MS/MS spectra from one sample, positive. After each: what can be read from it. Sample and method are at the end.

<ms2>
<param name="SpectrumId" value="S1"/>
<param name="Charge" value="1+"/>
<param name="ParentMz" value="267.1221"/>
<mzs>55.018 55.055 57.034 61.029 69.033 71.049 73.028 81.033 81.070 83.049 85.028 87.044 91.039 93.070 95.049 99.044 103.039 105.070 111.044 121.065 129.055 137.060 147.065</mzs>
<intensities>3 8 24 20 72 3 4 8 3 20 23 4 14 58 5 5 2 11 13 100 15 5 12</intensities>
<assignment>"" "C4H7+" "C3H5O+" "C2H5O2+" "C4H5O+" "" "" "C5H5O+" "" "C5H7O+" "C4H5O2+" "" "C3H7O3+" "C7H9+" "C6H7O+" "C5H7O2+" "" "C8H9+" "C6H7O2+" "C8H9O+" "C6H9O3+" "C8H9O2+" "C6H11O4+"</assignment>
</ms2>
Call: Composition C14H19O5+; not identified further. (p = 1.00). tR 373 s.
Chance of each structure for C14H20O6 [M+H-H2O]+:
6% Cc1ccc(C2OC(CO)C(O)C(C(O)CO)O2)cc1
6% Cc1ccc(C2OCC(O)C(C(O)C(O)CO)O2)cc1
88% something else

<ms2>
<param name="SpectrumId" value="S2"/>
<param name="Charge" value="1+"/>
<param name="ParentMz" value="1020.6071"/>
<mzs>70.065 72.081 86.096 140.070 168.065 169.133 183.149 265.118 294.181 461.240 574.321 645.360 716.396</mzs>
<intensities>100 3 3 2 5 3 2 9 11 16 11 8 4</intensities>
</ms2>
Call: Unassigned. tR 378 s.

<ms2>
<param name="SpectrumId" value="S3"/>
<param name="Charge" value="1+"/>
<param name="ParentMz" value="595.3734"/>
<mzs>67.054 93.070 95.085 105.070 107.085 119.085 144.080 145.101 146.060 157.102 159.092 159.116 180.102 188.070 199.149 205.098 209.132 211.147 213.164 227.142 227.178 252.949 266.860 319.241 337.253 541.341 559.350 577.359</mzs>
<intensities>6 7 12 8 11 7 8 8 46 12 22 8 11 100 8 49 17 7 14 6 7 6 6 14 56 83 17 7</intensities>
<assignment>"" "C7H9+" "C7H11+" "C8H9+" "C8H11+" "C9H11+" "C10H10N+" "C11H13+" "C9H8NO+" "C12H13+" "C10H11N2+" "C12H15+" "" "C11H10NO2+" "" "C11H13N2O2+" "C16H17+" "C16H19+" "C16H21+" "C16H19O+" "C17H23+" "" "" "C24H31+" "C24H33O+" "C35H45N2O3+ (loss of 3 H2O)" "" ""</assignment>
</ms2>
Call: Formula C35H50N2O6, ion [M+H]+. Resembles Trp-CA (C1CC2C3C(O)CC4CC(O)CCC4(C)C3CC(O)C2(C)C1C(C)CCC(=O)NC(Cc1c[nH]c2ccccc12)C(=O)O) but not peak for peak; possibly an isomer. The isomer Trp-bMCA (CC(CCC(=O)NC(Cc1c[nH]c2ccccc12)C(=O)O)C1CCC2C3C(O)C(O)C4CC(O)CCC4(C)C3CCC12C) fits about as well. tR 378 s.

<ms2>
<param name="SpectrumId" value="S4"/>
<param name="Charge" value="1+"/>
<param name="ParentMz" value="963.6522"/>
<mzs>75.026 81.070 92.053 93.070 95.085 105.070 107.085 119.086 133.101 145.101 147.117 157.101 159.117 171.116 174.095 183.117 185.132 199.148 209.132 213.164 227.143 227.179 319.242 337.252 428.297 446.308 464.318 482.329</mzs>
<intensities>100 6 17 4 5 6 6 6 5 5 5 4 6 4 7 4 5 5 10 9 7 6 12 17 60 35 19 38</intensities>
<assignment>"C3H7S+" "C6H9+" "C3H10NS+" "C7H9+" "C7H11+" "C8H9+" "C8H11+" "C9H11+" "C10H13+" "C11H13+" "C11H15+" "C12H13+" "C12H15+" "C13H15+" "C8H16NOS+" "" "C14H17+" "C15H19+" "" "C16H21+" "C16H19O+" "C17H23+" "" "" "C27H42NOS+" "C27H44NO2S+" "C27H46NO3S+" "C27H48NO4S+"</assignment>
</ms2>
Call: Composition C54H95N2O8S2+; not identified further. (p = 0.92). tR 379 s.
Chance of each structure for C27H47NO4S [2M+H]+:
30% CSCCNC(=O)CCC(C)C1CCC2C3C(O)CC4CC(O)CCC4(C)C3CC(O)C12C
6% CSCCNC(=O)CCC(C)C1CCC2C3C(O)C(O)C4CC(O)CCC4(C)C3CCC12C
64% something else

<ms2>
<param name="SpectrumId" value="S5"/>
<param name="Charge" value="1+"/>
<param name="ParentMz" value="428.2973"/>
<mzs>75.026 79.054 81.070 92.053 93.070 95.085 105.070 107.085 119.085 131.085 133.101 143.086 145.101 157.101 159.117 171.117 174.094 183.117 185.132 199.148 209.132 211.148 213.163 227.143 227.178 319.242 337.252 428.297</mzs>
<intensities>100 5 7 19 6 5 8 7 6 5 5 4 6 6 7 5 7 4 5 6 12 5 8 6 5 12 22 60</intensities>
<assignment>"C3H7S+" "C6H7+" "C6H9+" "C3H10NS+" "C7H9+" "C7H11+" "C8H9+" "C8H11+" "C9H11+" "C10H11+" "C10H13+" "C11H11+" "C11H13+" "C12H13+" "C12H15+" "C13H15+" "C8H16NOS+" "C14H15+" "C14H17+" "C15H19+" "C16H17+" "C16H19+" "C16H21+" "C16H19O+" "" "C24H31+" "C24H33O+ (loss of C3H9NS)" "C27H42NOS+ precursor"</assignment>
</ms2>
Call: Tentative composition C27H42NOS+. (p = 0.51). tR 379 s.

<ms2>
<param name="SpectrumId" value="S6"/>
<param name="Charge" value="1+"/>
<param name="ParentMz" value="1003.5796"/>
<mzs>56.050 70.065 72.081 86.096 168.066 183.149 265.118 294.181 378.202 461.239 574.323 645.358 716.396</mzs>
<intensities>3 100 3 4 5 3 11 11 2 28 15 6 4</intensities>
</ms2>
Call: Unknown. tR 379 s.

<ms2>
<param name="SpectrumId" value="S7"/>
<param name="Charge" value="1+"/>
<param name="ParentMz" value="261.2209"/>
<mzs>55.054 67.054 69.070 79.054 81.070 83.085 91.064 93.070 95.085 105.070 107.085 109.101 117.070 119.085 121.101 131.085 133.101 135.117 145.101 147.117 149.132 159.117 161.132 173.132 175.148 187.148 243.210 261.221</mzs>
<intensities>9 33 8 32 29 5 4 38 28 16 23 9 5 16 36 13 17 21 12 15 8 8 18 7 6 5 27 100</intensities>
<assignment>"C4H7+" "C5H7+" "C5H9+" "C6H7+" "C6H9+" "C6H11+" "" "C7H9+" "C7H11+" "C8H9+" "C8H11+" "C8H13+" "C9H9+" "C9H11+" "C9H13+" "C10H11+" "C10H13+" "C10H15+" "C11H13+" "C11H15+" "C11H17+" "C12H15+" "C12H17+" "C13H17+ (loss of C5H12O)" "C13H19+ (loss of C5H10O)" "C14H19+ (loss of C4H10O)" "C18H27+ (loss of H2O)" "C18H29O+ precursor"</assignment>
</ms2>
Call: Composition C18H29O+; not identified further. (p = 1.00). tR 382 s.

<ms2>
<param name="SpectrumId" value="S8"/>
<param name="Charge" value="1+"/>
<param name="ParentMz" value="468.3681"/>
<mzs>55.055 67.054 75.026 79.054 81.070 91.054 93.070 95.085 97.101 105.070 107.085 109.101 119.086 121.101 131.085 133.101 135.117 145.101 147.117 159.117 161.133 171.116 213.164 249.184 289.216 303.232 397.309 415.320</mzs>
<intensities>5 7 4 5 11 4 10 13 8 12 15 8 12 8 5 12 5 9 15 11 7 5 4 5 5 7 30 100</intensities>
<assignment>"" "" "" "" "C6H9+" "C7H7+" "C7H9+" "C7H11+" "C7H13+" "C8H9+" "C8H11+" "C8H13+" "C9H11+" "C9H13+" "C10H11+" "C10H13+" "C10H15+" "C11H13+" "C11H15+" "C12H15+" "C12H17+" "C13H15+" "C16H21+" "" "" "" "C27H41O2+ (loss of H9NO3)" "C27H43O3+ (loss of 2 H2O + NH3)"</assignment>
</ms2>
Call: Formula C27H46O5, ion [M+NH4]+. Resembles trihydroxycholestanoic acid (CC12C(O)CC3C(C(O)CC4CC(O)CCC43C)C1CCC2C(C)CCCC(C)C(=O)O) but not peak for peak; possibly an isomer. Ambiguous: CCC1C(O)C2C(CC(O)C3(C)C(C(C)CC(C)C(=O)O)CCC23)C2(C)CCC(O)CC12 fits too. Class: Lipids and lipid-like molecules / Steroids and steroid derivatives. tR 382 s.

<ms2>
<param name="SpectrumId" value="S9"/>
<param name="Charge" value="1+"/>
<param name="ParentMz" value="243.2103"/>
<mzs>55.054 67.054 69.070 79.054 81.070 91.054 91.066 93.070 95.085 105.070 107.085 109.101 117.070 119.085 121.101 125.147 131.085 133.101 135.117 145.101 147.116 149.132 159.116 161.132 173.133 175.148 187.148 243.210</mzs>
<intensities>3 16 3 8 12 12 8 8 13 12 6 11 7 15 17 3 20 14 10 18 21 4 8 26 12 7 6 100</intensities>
<assignment>"C4H7+" "C5H7+" "C5H9+" "C6H7+" "C6H9+" "C7H7+" "" "C7H9+" "C7H11+" "C8H9+" "C8H11+" "C8H13+" "C9H9+" "C9H11+" "C9H13+" "" "C10H11+" "C10H13+" "C10H15+" "C11H13+ (loss of C7H14)" "C11H15+ (loss of C7H12)" "C11H17+ (loss of C7H10)" "C12H15+ (loss of C6H12)" "C12H17+ (loss of C6H10)" "C13H17+ (loss of C5H10)" "C13H19+ (loss of C5H8)" "C14H19+ (loss of C4H8)" "C18H27+ precursor"</assignment>
</ms2>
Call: Composition C18H27+; not identified further. (p = 1.00). tR 383 s.

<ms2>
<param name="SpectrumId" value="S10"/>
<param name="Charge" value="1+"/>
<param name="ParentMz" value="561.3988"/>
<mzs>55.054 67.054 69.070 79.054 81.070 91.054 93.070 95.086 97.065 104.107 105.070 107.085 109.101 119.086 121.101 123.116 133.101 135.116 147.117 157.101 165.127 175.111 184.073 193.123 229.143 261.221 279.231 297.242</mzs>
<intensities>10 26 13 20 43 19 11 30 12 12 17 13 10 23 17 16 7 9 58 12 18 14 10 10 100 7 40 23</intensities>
<assignment>"C4H7+" "C5H7+" "C5H9+" "C6H7+" "C6H9+" "C7H7+" "C7H9+" "C7H11+" "C6H9O+" "" "C8H9+" "C8H11+" "C8H13+" "C9H11+" "C9H13+" "C9H15+" "C10H13+" "C10H15+" "C11H15+" "C12H13+" "C11H17O+" "C12H15O+" "C9H12O4+•" "C12H17O2+" "C12H21O4+" "C18H29O+" "C18H31O2+" "C18H33O3+"</assignment>
</ms2>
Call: Likely formula C30H56O9 ([M+H]+, ion C30H57O9+). (p = 0.94). tR 385 s.

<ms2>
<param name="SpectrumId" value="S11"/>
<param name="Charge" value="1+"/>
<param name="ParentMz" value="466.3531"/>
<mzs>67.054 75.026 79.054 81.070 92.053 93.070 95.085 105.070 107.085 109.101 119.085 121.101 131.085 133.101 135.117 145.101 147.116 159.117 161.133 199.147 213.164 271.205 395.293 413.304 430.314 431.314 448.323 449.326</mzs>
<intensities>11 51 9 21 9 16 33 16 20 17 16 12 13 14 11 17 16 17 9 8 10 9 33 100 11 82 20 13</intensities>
<assignment>"C5H7+" "" "C6H7+" "C6H9+" "" "C7H9+" "C7H11+" "C8H9+" "C8H11+" "C8H13+" "C9H11+" "C9H13+" "C10H11+" "C10H13+" "C10H15+" "C11H13+" "C11H15+" "C12H15+" "C12H17+" "C15H19+" "C16H21+" "" "C27H39O2+ (loss of H9NO3)" "C27H41O3+ (loss of 2 H2O + NH3)" "" "C27H43O4+ (loss of H2O + NH3)" "" "C27H45O5+ (loss of NH3)"</assignment>
</ms2>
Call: Likely formula C27H44O5 ([M+NH4]+, ion C27H48NO5+). (p = 0.96). tR 385 s.
Chance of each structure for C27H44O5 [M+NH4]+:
11% CC(C)CC1(O)CC(C)C2C1C(=O)C1C3C(O)C(O)C4CC(O)CCC4(C)C3CCC12C
4% CC(CCC(O)C(C)C(=O)O)C1CCC2C3C(O)C=C4CC(O)CCC4(C)C3CCC12C
4% C=CCC1C(O)C2C(CC(O)C3(C)C(C(C)CCC(=O)O)CCC23)C2(C)CCC(O)CC12
81% something else

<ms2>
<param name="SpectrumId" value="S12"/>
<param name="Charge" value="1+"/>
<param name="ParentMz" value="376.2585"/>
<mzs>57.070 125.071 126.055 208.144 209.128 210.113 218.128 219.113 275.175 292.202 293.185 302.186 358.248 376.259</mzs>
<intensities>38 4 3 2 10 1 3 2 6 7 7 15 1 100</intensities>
<assignment>"C4H9+" "C6H9N2O+" "C6H8NO2+" "C11H18N3O+" "C11H17N2O2+" "" "C12H16N3O+" "C12H15N2O2+" "C16H23N2O2+" "C16H26N3O2+ (loss of C5H8O)" "C16H25N2O3+ (loss of C5H9N)" "C17H24N3O2+ (loss of C4H10O)" "" "C21H34N3O3+ precursor"</assignment>
</ms2>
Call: Composition C21H34N3O3+; not identified further. Likely class: Benzene and substituted derivatives. (p = 0.97). tR 386 s.

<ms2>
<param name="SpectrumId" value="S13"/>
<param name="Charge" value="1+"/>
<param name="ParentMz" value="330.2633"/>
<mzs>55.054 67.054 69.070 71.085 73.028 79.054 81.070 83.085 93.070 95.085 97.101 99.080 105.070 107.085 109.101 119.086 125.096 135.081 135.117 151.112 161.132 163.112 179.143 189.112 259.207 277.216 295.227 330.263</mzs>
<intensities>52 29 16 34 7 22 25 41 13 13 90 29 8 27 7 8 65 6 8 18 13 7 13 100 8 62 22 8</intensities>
<assignment>"C4H7+" "C5H7+" "C5H9+" "C5H11+" "C3H5O2+" "C6H7+" "C6H9+" "C6H11+" "C7H9+" "C7H11+" "C7H13+" "C6H11O+" "C8H9+" "C8H11+" "C8H13+" "C9H11+" "C8H13O+" "C9H11O+" "C10H15+" "C10H15O+" "C12H17+" "C11H15O+" "C12H19O+" "C9H17O4+" "" "C18H29O2+ (loss of 2 H2O + NH3)" "C18H31O3+ (loss of H2O + NH3)" "C18H36NO4+ precursor"</assignment>
</ms2>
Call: Composition C18H36NO4+; not identified further. Likely class: Fatty Acyls. (p = 1.00). tR 386 s.

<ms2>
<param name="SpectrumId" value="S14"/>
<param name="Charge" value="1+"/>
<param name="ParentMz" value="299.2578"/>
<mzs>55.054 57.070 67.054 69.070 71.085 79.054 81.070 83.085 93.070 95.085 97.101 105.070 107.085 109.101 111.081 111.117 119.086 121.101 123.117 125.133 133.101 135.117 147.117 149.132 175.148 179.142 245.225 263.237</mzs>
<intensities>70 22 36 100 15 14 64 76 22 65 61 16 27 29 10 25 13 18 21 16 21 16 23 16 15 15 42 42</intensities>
<assignment>"C4H7+" "C4H9+" "C5H7+" "C5H9+" "C5H11+" "C6H7+" "C6H9+" "C6H11+" "C7H9+" "C7H11+" "C7H13+" "C8H9+" "C8H11+" "C8H13+" "C7H11O+" "C8H15+" "C9H11+" "C9H13+" "C9H15+" "C9H17+" "C10H13+" "C10H15+" "C11H15+" "C11H17+" "" "" "" "C18H31O+ (loss of 2 H2O)"</assignment>
</ms2>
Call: Composition C18H35O3+; not identified further. (p = 1.00). tR 388 s.

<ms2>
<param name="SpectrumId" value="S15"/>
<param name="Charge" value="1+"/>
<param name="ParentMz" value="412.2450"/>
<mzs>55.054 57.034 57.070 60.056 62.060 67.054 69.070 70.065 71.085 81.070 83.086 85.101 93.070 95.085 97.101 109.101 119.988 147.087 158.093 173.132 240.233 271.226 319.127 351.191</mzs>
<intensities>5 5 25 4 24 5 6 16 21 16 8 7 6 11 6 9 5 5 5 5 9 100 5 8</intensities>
<assignment>"C4H7+" "C3H5O+" "C4H9+" "" "C2H8NO+" "C5H7+" "C5H9+" "C4H8N+" "C5H11+" "C6H9+" "C6H11+" "C6H13+" "C7H9+" "C7H11+" "C7H13+" "C8H13+" "" "" "" "C13H17+" "C15H30NO+" "C16H31O3+" "" "C16H32O6P+ (loss of C2H7NO)"</assignment>
</ms2>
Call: Level 3: LPE 13:0 | C18H38NO7P | [M+H]+. tR 390 s.

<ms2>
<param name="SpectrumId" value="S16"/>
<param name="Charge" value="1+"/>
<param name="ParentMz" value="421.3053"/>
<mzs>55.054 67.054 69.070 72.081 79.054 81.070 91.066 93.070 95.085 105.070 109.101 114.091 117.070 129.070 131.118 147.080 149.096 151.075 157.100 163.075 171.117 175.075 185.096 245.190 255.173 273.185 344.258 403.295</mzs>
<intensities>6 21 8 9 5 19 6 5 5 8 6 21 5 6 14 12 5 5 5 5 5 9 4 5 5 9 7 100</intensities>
<assignment>"C4H7+" "C5H7+" "C5H9+" "C4H10N+" "C6H7+" "C6H9+" "" "C7H9+" "C7H11+" "C8H9+" "C8H13+" "C6H12NO+" "C9H9+" "C10H9+" "C6H15N2O+" "C10H11O+" "C10H13O+" "C9H11O2+" "C12H13+" "C10H11O2+" "C13H15+" "C11H11O2+" "C13H13O+" "C17H25O+" "" "C18H25O2+" "C22H34NO2+ (loss of C2H7NO2)" "C24H39N2O3+ (loss of H2O)"</assignment>
</ms2>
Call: Likely formula C24H40N2O4 ([M+H]+, ion C24H41N2O4+). (p = 0.82). tR 391 s.

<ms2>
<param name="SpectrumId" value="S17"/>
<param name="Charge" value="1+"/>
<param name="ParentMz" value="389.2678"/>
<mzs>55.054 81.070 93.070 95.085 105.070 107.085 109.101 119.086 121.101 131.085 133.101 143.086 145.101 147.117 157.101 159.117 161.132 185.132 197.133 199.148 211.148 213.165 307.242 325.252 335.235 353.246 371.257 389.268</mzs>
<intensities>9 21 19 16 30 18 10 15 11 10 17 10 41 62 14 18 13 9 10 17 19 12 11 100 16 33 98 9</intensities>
<assignment>"" "C6H9+" "C7H9+" "C7H11+" "C8H9+" "C8H11+" "C8H13+" "C9H11+" "C9H13+" "C10H11+" "C10H13+" "C11H11+" "C11H13+" "C11H15+" "C12H13+" "C12H15+" "C12H17+" "C14H17+" "C15H17+" "C15H19+" "C16H19+" "" "C23H31+ (loss of CH6O4)" "C23H33O+ (loss of CH2O2 + H2O)" "C24H31O+ (loss of 3 H2O)" "C24H33O2+ (loss of 2 H2O)" "C24H35O3+ (loss of H2O)" "C24H37O4+ precursor"</assignment>
</ms2>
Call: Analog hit: Gitoxigenin | CC12CCC(O)CC1CCC1C2CCC2(C)C(C3=CC(=O)OC3)C(O)CC12O | [M+H-H2O]+ | delta +16.0313 | +CH4. Ion formula C24H37O4+. The link is tentative. tR 393 s.

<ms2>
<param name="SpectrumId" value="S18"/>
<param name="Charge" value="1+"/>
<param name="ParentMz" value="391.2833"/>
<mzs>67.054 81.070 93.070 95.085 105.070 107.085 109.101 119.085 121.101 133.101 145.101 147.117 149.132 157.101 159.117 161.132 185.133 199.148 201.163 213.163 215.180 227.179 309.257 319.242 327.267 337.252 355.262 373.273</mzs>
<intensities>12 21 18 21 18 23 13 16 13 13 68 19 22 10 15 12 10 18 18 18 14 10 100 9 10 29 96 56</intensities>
<assignment>"" "C6H9+" "C7H9+" "C7H11+" "C8H9+" "C8H11+" "C8H13+" "C9H11+" "C9H13+" "C10H13+" "C11H13+" "C11H15+" "C11H17+" "C12H13+" "C12H15+" "C12H17+" "C14H17+" "C15H19+" "C15H21+" "C16H21+" "" "C17H23+" "C23H33+ (loss of CH6O4)" "C24H31+ (loss of H8O4)" "" "C24H33O+ (loss of 3 H2O)" "C24H35O2+ (loss of 2 H2O)" "C24H37O3+ (loss of H2O)"</assignment>
</ms2>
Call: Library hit: 12-Ketolithocholic acid; C24H38O4; [M+H]+; CC(CCC(=O)O)C1CCC2C3CCC4CC(O)CCC4(C)C3CC(=O)C12C. Belongs to Lipids and lipid-like molecules > Steroids and steroid derivatives. tR 393 s.

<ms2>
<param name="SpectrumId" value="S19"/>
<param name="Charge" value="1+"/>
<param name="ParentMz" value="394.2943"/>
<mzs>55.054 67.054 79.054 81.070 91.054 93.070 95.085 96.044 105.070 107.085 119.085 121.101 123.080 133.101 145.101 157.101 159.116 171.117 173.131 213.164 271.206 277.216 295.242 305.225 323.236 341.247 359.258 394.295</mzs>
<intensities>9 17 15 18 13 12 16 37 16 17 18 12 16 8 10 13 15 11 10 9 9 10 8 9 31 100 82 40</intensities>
<assignment>"C4H7+" "C5H7+" "C6H7+" "C6H9+" "C7H7+" "C7H9+" "C7H11+" "" "C8H9+" "C8H11+" "C9H11+" "C9H13+" "C8H11O+" "C10H13+" "C11H13+" "C12H13+" "C12H15+" "C13H15+" "" "C16H21+" "" "C18H29O2+" "C22H31+ (loss of CH9NO4)" "C23H29+ (loss of H11NO4)" "C23H31O+ (loss of H9NO3)" "C23H33O2+ (loss of 2 H2O + NH3)" "C23H35O3+ (loss of H2O + NH3)" "C23H40NO4+ precursor"</assignment>
</ms2>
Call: Composition C23H40NO4+; not identified further. (p = 0.99). tR 393 s.

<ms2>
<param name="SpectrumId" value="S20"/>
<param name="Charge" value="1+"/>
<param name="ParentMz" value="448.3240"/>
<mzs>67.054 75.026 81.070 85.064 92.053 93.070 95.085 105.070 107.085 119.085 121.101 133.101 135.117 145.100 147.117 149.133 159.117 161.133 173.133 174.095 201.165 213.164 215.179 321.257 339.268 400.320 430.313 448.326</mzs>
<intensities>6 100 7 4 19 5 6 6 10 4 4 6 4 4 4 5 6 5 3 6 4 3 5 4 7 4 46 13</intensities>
<assignment>"C5H7+" "C3H7S+" "C6H9+" "" "C3H10NS+" "C7H9+" "C7H11+" "C8H9+" "C8H11+" "C9H11+" "C9H13+" "C10H13+" "C10H15+" "C11H13+" "C11H15+" "C11H17+" "C12H15+" "C12H17+" "C13H17+" "" "" "C16H21+" "" "C24H33+" "" "" "C27H44NOS+ (loss of H2O)" "C27H46NO2S+ precursor"</assignment>
</ms2>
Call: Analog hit: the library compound | CSCCNC1CCC2(C)C(C1)CC(O)C1C2CC(O)C2(C)C(C(C)CCC(=O)O)CCC12 | [M+H]+ | delta -34.0055 | -H2O2. That gives C27H45NO2S ([M+H]+). Treat the relationship as a lead only. tR 395 s.

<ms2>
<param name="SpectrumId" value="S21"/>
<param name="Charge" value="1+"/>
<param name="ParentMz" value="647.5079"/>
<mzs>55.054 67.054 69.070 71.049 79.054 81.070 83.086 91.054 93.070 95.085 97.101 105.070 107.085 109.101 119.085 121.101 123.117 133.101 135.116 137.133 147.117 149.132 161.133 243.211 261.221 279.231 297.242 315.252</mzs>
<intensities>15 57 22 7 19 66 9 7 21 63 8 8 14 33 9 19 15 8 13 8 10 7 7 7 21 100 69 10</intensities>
<assignment>"C4H7+" "C5H7+" "C5H9+" "C4H7O+" "C6H7+" "C6H9+" "C6H11+" "C7H7+" "C7H9+" "C7H11+" "C7H13+" "C8H9+" "C8H11+" "C8H13+" "C9H11+" "C9H13+" "C9H15+" "C10H13+" "C10H15+" "C10H17+" "C11H15+" "C11H17+" "C12H17+" "C18H27+" "C18H29O+" "C18H31O2+" "C18H33O3+" "C18H35O4+"</assignment>
</ms2>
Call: Composition C36H71O9+; not identified further. This ion alone may not settle the call. (p = 0.95). tR 395 s.

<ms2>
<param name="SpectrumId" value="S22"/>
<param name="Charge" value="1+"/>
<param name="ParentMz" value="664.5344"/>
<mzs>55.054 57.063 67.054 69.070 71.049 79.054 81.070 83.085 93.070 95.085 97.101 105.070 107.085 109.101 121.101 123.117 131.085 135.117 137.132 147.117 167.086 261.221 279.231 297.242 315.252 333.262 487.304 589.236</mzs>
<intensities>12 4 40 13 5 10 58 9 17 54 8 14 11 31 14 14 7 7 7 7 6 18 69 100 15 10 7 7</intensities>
<assignment>"C4H7+" "" "C5H7+" "C5H9+" "C4H7O+" "C6H7+" "C6H9+" "C6H11+" "C7H9+" "C7H11+" "C7H13+" "C8H9+" "C8H11+" "C8H13+" "C9H13+" "C9H15+" "C10H11+" "C10H15+" "C10H17+" "C11H15+" "C13H11+" "C18H29O+" "C18H31O2+" "C18H33O3+" "C18H35O4+" "C18H37O5+" "" ""</assignment>
</ms2>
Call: Likely formula C36H70O9 ([M+NH4]+, ion C36H74NO9+). Likely class: Fatty Acyls. (p = 0.96). tR 395 s.

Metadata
Organism: Mus musculus
Mass spectrometer: Q Exactive
Preparation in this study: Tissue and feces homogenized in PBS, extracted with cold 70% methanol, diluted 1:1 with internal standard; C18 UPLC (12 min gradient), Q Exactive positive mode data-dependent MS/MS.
Extract: 70% methanol
Material: cecum
Project: BAAT knockout mouse metabolome
Accession: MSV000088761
